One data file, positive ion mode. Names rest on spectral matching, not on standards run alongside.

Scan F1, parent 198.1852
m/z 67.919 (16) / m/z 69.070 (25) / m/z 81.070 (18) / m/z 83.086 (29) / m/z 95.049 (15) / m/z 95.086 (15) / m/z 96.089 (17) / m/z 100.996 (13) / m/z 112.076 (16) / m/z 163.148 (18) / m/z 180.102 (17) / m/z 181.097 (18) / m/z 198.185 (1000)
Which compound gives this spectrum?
The ion is C12H24NO+. Observed at 121 s. Collision energy 35.
Peak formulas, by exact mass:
  198.185 C12H24NO+ precursor
  163.148 C12H19+ loss of H2O + NH3
  112.076 C6H10NO+ loss of C6H14
  95.086 C7H11+ loss of C5H13NO
  95.049 C6H7O+ loss of C6H17N
  83.086 C6H11+ loss of C6H13NO
  81.070 C6H9+ loss of C6H15NO
  69.070 C5H9+ loss of C7H15NO
Chance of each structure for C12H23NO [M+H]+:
  Azacyclotridecan-2-one, O=C1CCCCCCCCCCCN1 (0.23)
  CC1CC(C)(C)NC2CCC(O)CC12 (0.05)
  other (0.72)

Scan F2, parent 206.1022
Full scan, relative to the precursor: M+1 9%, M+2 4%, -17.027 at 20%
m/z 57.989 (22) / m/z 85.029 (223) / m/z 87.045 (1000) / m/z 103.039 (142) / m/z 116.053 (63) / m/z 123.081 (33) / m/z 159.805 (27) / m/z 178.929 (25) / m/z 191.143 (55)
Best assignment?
The ion is C8H16NO5+. Observed at 138 s. Collision energy 35.
Peak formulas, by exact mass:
  103.039 C4H7O3+ loss of C4H9NO2
  87.045 C4H7O2+ loss of C4H9NO3
  85.029 C4H5O2+ loss of C4H11NO3

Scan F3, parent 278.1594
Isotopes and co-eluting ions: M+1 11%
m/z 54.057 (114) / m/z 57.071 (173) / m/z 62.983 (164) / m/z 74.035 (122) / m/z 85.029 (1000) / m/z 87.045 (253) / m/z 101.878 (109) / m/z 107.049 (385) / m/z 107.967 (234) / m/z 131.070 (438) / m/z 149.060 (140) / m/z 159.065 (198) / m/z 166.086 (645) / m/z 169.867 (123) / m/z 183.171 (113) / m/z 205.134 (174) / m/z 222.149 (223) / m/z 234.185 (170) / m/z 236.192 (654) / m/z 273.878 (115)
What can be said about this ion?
The ion is C12H24NO6+. This ion alone may not settle the call. Observed at 123 s. Collision energy 35.
Peak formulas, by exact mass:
  166.086 C9H12NO2+ loss of C3H12O4
  159.065 C7H11O4+ loss of C5H13NO2
  149.060 C9H9O2+ loss of C3H15NO4
  131.070 C6H11O3+ loss of C6H13NO3
  107.049 C7H7O+ loss of C5H17NO5
  87.045 C4H7O2+ loss of C8H17NO4
  85.029 C4H5O2+ loss of C8H19NO4
  57.071 C4H9+

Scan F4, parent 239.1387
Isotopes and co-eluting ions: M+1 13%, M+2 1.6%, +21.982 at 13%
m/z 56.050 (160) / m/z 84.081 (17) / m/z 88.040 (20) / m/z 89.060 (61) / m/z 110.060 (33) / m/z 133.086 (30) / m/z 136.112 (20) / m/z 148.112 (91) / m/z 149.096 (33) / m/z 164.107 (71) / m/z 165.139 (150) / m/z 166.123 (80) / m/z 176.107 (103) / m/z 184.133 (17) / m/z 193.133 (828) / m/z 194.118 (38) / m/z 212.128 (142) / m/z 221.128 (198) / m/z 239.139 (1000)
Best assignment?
The ion is C12H19N2O3+. Observed at 131 s. Collision energy 35.
Peak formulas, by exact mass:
  239.139 C12H19N2O3+ precursor
  221.128 C12H17N2O2+ loss of H2O
  212.128 C11H18NO3+ loss of HCN
  194.118 C11H16NO2+ loss of CH3NO
  193.133 C11H17N2O+ loss of CH2O2
  176.107 C11H14NO+ loss of CH5NO2
  166.123 C10H16NO+ loss of C2H3NO2
  165.139 C10H17N2+ loss of C2H2O3
  164.107 C10H14NO+ loss of C2H5NO2
  149.096 C10H13O+ loss of C2H6N2O2
  148.112 C10H14N+ loss of C2H5NO3
  110.060 C6H8NO+ loss of C6H11NO2
  56.050 C3H6N+ loss of C9H13NO3
Chance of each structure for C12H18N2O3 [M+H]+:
  O=C(O)C1C2CNCC(C2)C2CCCC(=O)N21 (0.04)
  2-amino-6-(2-formyl-5-methylpyrrol-1-yl)hexanoic acid, Cc1ccc(C=O)n1CCCCC(N)C(=O)O (in silico) (0.04)
  O=C(O)C1CC2(CN1)CC1(CCCC1)NC2=O (0.03)
  other (0.89)

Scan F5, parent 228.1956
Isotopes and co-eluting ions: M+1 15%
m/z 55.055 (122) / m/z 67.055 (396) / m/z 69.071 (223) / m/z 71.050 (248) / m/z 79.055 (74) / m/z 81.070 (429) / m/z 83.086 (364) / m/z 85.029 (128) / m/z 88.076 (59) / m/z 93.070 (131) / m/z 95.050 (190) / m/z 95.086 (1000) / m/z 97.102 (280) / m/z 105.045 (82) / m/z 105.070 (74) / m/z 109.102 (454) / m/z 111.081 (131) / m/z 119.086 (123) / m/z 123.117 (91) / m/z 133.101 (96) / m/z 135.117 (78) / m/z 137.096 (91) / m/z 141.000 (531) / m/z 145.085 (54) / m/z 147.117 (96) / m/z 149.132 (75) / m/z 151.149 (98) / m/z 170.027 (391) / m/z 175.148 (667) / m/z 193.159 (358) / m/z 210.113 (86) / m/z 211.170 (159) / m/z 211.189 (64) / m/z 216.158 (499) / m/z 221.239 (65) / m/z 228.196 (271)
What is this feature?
The ion is C13H26NO2+. Observed at 121 s. Collision energy 35.
Peak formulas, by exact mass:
  228.196 C13H26NO2+ precursor
  211.170 C13H23O2+ loss of NH3
  193.159 C13H21O+ loss of H2O + NH3
  175.148 C13H19+ loss of 2 H2O + NH3
  151.149 C11H19+ loss of C2H7NO2
  149.132 C11H17+ loss of C2H9NO2
  147.117 C11H15+ loss of C2H11NO2
  135.117 C10H15+ loss of C3H11NO2
  133.101 C10H13+ loss of C3H13NO2
  123.117 C9H15+ loss of C4H11NO2
  119.086 C9H11+ loss of C4H15NO2
  111.081 C7H11O+ loss of C6H15NO
  109.102 C8H13+ loss of C5H13NO2
  105.070 C8H9+ loss of C5H17NO2
  97.102 C7H13+ loss of C6H13NO2
  95.086 C7H11+ loss of C6H15NO2
  95.050 C6H7O+ loss of C7H19NO
  93.070 C7H9+ loss of C6H17NO2
  88.076 C4H10NO+ loss of C9H16O
  85.029 C4H5O2+ loss of C9H21N
  83.086 C6H11+ loss of C7H15NO2
  81.070 C6H9+ loss of C7H17NO2
  79.055 C6H7+ loss of C7H19NO2
  71.050 C4H7O+ loss of C9H19NO
  69.071 C5H9+ loss of C8H17NO2
  67.055 C5H7+ loss of C8H19NO2
  55.055 C4H7+ loss of C9H19NO2

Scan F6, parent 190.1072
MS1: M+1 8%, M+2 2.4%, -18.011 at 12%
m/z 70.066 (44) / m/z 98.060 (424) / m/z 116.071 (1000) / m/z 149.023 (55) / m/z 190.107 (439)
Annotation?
The ion is C8H16NO4+. Observed at 128 s. Collision energy 35.
Peak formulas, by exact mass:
  190.107 C8H16NO4+ precursor
  116.071 C5H10NO2+ loss of C3H6O2
  98.060 C5H8NO+ loss of C3H8O3
  70.066 C4H8N+ loss of C4H8O4

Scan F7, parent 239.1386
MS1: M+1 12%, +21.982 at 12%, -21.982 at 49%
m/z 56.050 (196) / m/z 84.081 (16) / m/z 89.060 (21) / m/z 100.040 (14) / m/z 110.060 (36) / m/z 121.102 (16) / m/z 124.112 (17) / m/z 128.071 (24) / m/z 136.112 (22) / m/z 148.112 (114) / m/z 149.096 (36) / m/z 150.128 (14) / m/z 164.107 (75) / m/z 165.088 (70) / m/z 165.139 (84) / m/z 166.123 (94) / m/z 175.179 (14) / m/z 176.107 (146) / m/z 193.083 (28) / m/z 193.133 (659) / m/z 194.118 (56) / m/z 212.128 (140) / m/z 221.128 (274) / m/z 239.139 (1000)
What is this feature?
The ion is C12H19N2O3+. Class: Carboxylic acids and derivatives. Observed at 142 s. Collision energy 35.
Peak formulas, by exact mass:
  239.139 C12H19N2O3+ precursor
  221.128 C12H17N2O2+ loss of H2O
  212.128 C11H18NO3+ loss of HCN
  194.118 C11H16NO2+ loss of CH3NO
  193.133 C11H17N2O+ loss of CH2O2
  176.107 C11H14NO+ loss of CH5NO2
  166.123 C10H16NO+ loss of C2H3NO2
  165.139 C10H17N2+ loss of C2H2O3
  164.107 C10H14NO+ loss of C2H5NO2
  149.096 C10H13O+ loss of C2H6N2O2
  148.112 C10H14N+ loss of C2H5NO3
  110.060 C6H8NO+ loss of C6H11NO2
  56.050 C3H6N+ loss of C9H13NO3
Chance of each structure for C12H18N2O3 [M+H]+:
  O=C(O)C1C2CNCC(C2)C2CCCC(=O)N21 (0.04)
  2-amino-6-(2-formyl-5-methylpyrrol-1-yl)hexanoic acid, Cc1ccc(C=O)n1CCCCC(N)C(=O)O (in silico) (0.04)
  O=C(O)C1CC2(CN1)CC1(CCCC1)NC2=O (0.03)
  other (0.89)

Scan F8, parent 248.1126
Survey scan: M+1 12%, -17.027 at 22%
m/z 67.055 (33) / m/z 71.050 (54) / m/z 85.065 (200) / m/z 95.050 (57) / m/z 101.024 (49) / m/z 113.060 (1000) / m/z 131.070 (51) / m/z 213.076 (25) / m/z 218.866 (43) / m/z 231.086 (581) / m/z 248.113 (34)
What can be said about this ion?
C10H18NO6+; most likely C10H14O6 as [M+NH4]+. No structure assigned. Observed at 138 s. Collision energy 35.
Peak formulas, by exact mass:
  248.113 C10H18NO6+ precursor
  231.086 C10H15O6+ loss of NH3
  131.070 C6H11O3+ loss of C4H7NO3
  113.060 C6H9O2+ loss of C4H9NO4
  101.024 C4H5O3+ loss of C6H13NO3
  95.050 C6H7O+ loss of C4H11NO5
  85.065 C5H9O+ loss of C5H9NO5
  71.050 C4H7O+ loss of C6H11NO5

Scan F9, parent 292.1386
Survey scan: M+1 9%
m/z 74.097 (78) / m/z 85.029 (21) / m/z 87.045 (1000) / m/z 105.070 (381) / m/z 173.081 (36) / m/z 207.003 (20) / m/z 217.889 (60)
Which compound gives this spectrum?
Best ion formula, uncertain: C12H22NO7+. Observed at 135 s. Collision energy 35.
Peak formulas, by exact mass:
  105.070 C8H9+ loss of C4H13NO7
  87.045 C4H7O2+

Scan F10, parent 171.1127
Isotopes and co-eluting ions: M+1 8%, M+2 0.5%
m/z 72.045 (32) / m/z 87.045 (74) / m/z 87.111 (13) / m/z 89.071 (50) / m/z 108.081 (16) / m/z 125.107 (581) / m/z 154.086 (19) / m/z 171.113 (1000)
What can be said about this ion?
The ion is C8H15N2O2+. Observed at 141 s. Collision energy 35.
Peak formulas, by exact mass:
  171.113 C8H15N2O2+ precursor
  125.107 C7H13N2+ loss of CH2O2
  89.071 C3H9N2O+ loss of C5H6O
  87.045 C4H7O2+ loss of C4H8N2
  72.045 C3H6NO+ loss of C5H9NO

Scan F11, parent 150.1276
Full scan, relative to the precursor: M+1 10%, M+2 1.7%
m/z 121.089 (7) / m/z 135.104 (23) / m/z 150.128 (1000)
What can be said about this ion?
The ion is C10H16N+. Observed at 131 s. Collision energy 35.
Peak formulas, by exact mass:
  150.128 C10H16N+ precursor
  135.104 C9H13N+•
  121.089 C8H11N+•

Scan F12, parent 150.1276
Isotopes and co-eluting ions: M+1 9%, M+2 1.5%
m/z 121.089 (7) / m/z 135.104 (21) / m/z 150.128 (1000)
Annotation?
The ion is C10H16N+. Observed at 142 s. Collision energy 35.
Peak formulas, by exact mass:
  150.128 C10H16N+ precursor
  135.104 C9H13N+•
  121.089 C8H11N+•

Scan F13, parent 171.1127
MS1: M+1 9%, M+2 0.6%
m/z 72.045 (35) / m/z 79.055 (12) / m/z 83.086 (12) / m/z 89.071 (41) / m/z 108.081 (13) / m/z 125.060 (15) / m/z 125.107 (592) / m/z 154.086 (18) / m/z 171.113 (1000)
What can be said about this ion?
C8H15N2O2+; most likely C8H14N2O2 as [M+H]+. No structure assigned. Observed at 129 s. Collision energy 35.
Peak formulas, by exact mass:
  171.113 C8H15N2O2+ precursor
  125.107 C7H13N2+ loss of CH2O2
  89.071 C3H9N2O+ loss of C5H6O
  72.045 C3H6NO+ loss of C5H9NO

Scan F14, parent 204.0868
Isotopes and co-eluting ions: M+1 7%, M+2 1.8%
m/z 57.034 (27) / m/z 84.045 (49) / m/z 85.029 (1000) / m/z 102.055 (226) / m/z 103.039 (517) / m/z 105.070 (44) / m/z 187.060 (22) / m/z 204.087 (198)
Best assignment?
The ion is C8H14NO5+. Observed at 126 s. Collision energy 35.
Peak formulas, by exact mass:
  204.087 C8H14NO5+ precursor
  103.039 C4H7O3+ loss of C4H7NO2
  102.055 C4H8NO2+ loss of C4H6O3
  85.029 C4H5O2+ loss of C4H9NO3
  84.045 C4H6NO+ loss of C4H8O4

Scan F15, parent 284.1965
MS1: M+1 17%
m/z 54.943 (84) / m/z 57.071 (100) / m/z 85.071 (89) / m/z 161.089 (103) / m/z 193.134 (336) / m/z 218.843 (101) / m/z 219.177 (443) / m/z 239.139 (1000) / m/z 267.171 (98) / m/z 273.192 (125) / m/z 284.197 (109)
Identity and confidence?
The ion is C14H26N3O3+. This ion alone may not settle the call. Observed at 128 s. Collision energy 35.
Peak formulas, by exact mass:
  284.197 C14H26N3O3+ precursor
  267.171 C14H23N2O3+ loss of NH3
  239.139 C12H19N2O3+ loss of C2H7N
  193.134 C11H17N2O+ loss of C3H9NO2
  57.071 C4H9+

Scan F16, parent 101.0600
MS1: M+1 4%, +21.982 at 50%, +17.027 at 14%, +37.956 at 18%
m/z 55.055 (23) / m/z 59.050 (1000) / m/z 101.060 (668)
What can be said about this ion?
The ion is C5H9O2+. Observed at 122 s. Collision energy 35.
Peak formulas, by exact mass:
  101.060 C5H9O2+ precursor
  59.050 C3H7O+ loss of C2H2O
Chance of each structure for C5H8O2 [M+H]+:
  Allyl acetate, C=CCOC(C)=O (0.33)
  CCC(=O)C(C)=O (0.13)
  3-propyloxiran-2-one, CCCC1OC1=O (0.04)
  other (0.50)

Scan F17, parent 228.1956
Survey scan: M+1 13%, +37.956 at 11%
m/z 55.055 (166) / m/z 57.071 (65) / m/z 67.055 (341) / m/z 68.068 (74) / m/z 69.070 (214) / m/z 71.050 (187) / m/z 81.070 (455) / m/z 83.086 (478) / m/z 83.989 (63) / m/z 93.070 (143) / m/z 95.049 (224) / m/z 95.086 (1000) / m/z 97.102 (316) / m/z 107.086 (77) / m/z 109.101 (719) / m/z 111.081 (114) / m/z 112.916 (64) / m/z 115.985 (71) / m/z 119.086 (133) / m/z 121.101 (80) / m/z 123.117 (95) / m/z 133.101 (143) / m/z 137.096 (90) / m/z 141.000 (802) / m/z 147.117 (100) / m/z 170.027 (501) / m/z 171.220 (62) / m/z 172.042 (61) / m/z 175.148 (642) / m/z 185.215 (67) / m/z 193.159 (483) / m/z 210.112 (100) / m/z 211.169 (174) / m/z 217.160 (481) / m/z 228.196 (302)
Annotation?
The ion is C13H26NO2+. Observed at 135 s. Collision energy 35.
Peak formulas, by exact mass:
  228.196 C13H26NO2+ precursor
  193.159 C13H21O+ loss of H2O + NH3
  175.148 C13H19+ loss of 2 H2O + NH3
  147.117 C11H15+ loss of C2H11NO2
  133.101 C10H13+ loss of C3H13NO2
  123.117 C9H15+ loss of C4H11NO2
  121.101 C9H13+ loss of C4H13NO2
  119.086 C9H11+ loss of C4H15NO2
  111.081 C7H11O+ loss of C6H15NO
  109.101 C8H13+ loss of C5H13NO2
  107.086 C8H11+ loss of C5H15NO2
  97.102 C7H13+ loss of C6H13NO2
  95.086 C7H11+ loss of C6H15NO2
  95.049 C6H7O+ loss of C7H19NO
  93.070 C7H9+ loss of C6H17NO2
  83.086 C6H11+ loss of C7H15NO2
  81.070 C6H9+ loss of C7H17NO2
  71.050 C4H7O+ loss of C9H19NO
  69.070 C5H9+ loss of C8H17NO2
  67.055 C5H7+ loss of C8H19NO2
  57.071 C4H9+ loss of C9H17NO2
  55.055 C4H7+ loss of C9H19NO2

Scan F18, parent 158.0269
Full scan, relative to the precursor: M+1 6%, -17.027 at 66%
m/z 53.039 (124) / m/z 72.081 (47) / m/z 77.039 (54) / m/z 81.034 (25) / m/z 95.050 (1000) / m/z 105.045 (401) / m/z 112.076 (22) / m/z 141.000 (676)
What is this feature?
C6H7NO2S, seen as [M+H]+. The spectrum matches Benzenesulfonamide, N=S(=O)(O)c1ccccc1 (MSI level 2). Observed at 136 s. Collision energy 35.
Peak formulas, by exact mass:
  141.000 C6H5O2S+ loss of NH3
  95.050 C6H7O+ loss of HNOS
  81.034 C5H5O+ loss of CH3NOS
  77.039 C6H5+ phenyl
  53.039 C4H5+ loss of C2H3NO2S

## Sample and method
Instrument: Q Exactive
Sample metadata: material: standard mix of compounds in water; run type: standard; method: HILIC positive mode DDA; sample source: Standards; chromatography: HILIC; SeQuant ZIC- pHILIC (150 x 2.1mm,5um)
Data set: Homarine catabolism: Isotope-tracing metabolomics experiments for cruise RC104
